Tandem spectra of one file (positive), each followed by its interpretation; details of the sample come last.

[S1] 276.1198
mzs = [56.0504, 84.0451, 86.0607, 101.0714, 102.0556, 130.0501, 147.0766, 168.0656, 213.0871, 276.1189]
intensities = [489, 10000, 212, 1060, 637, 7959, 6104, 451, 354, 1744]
assignment = ["C3H6N+", "C4H6NO+", "", "C4H9N2O+", "C4H8NO2+", "C5H8NO3+", "C5H11N2O3+", "C8H10NO3+", "", "precursor"]
Result: The ion is C10H18N3O6+. Confidence 1.00. Retention 0.9 min.

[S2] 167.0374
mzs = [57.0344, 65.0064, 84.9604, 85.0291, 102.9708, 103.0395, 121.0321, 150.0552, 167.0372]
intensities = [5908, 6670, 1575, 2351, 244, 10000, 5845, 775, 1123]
assignment = ["C3H5O+", "CH5OS+", "", "C4H5O2+ (loss of CH6O2S)", "", "C4H7O3+ (loss of CH4OS)", "C4H9O2S+ (loss of CH2O2)", "", "precursor"]
Result: Ion C5H11O4S+, likely [M+H]+ of C5H10O4S; structure open. Confidence 0.82. Retention 1.2 min.
Ranked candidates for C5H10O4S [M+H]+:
2-hydroxy-4-methylsulfinylbutanoic acid, CS(=O)CCC(O)C(=O)O, p=26%
not listed, p=74%

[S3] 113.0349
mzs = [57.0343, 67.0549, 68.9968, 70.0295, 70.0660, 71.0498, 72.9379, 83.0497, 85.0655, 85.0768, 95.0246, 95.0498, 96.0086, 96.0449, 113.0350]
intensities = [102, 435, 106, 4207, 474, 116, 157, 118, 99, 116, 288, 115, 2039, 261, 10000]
assignment = ["", "", "", "C3H4NO+ (loss of HNCO)", "", "", "", "", "", "", "C4H3N2O+ (loss of H2O)", "", "C4H2NO2+ (loss of NH3)", "", "precursor"]
Result: Ion C4H5N2O2+, likely [M+H]+ of C4H4N2O2; structure open. Confidence 0.99. Retention 1.2 min.
Ranked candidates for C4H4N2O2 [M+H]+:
Uracil, O=c1cc[nH]c(=O)[nH]1, p=38%
not listed, p=62%

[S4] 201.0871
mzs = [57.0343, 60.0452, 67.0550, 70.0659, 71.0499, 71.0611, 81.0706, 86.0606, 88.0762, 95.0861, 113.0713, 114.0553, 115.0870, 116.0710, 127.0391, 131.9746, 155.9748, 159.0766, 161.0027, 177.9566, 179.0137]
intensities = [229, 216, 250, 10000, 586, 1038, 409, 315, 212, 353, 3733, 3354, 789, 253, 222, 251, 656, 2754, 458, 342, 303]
assignment = ["", "", "", "C4H8N+", "C4H7O+", "C3H7N2+", "C6H9+", "", "", "", "C5H9N2O+ (loss of C3H4O3)", "C5H8NO2+ (loss of C3H5NO2)", "C5H11N2O+ (loss of C3H2O3)", "", "", "", "", "C6H11N2O3+ (loss of C2H2O)", "", "", ""]
Result: The ion is C8H13N2O4+. Class: Carboxylic acids and derivatives. Confidence 0.99. Retention 1.4 min.

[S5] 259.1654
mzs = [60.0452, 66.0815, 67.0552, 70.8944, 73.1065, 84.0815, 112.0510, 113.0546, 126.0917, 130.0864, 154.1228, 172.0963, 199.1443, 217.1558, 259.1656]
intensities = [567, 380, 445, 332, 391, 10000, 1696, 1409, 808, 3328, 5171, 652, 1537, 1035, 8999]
assignment = ["", "", "", "", "", "C5H10N+", "", "", "C7H12NO+", "C6H12NO2+", "C9H16NO+", "", "C10H19N2O2+ (loss of C2H4O2)", "C10H21N2O3+ (loss of C2H2O)", "precursor"]
Result: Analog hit: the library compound | CCCNCCCCC(NC(C)=O)C(=O)O | [M+H]+ | delta +27.9949 | +CO. 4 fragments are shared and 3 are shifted. Formula C12H22N2O4, [M+H]+. The scaffold is a hypothesis. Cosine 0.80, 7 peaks. Retention 1.5 min.

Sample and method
Source: Mus musculus domesticus
Instrument: Q Exactive
Run details: material: serum
Dataset: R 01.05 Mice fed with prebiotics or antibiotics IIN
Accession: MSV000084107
